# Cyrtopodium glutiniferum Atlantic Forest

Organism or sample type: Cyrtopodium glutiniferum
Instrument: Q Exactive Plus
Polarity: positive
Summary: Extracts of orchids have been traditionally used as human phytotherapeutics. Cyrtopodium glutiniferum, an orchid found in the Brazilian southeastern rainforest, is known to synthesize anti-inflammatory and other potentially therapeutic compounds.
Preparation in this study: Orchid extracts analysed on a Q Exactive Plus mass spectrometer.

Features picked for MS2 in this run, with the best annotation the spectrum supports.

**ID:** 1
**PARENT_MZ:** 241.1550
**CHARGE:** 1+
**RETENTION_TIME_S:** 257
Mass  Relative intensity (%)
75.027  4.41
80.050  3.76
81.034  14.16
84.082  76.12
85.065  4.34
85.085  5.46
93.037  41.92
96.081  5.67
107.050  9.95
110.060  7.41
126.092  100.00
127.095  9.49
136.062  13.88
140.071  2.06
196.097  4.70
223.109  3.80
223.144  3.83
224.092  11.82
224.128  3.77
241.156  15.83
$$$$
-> Main product ions: 126.092 C7H12NO+, 84.082 C5H10N+, 81.034 C5H5O+. Ion formula C12H21N2O3+; adduct and structure open.

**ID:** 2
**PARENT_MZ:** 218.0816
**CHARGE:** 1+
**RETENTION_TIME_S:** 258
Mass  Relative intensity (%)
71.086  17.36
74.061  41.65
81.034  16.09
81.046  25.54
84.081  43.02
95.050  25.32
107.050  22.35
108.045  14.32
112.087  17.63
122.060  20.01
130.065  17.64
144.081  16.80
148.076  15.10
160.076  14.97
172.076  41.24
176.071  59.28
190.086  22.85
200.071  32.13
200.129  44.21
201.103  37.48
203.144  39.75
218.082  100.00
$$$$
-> Ion formula C12H12NO3+; adduct and structure open.

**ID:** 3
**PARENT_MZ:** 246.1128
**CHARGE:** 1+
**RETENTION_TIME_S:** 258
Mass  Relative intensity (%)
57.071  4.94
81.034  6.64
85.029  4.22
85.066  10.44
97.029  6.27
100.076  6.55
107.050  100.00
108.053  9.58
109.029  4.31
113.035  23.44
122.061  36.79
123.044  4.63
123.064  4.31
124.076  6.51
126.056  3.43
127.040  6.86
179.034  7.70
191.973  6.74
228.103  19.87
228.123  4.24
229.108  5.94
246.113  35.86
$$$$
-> Ion formula C14H16NO3+; adduct and structure open.
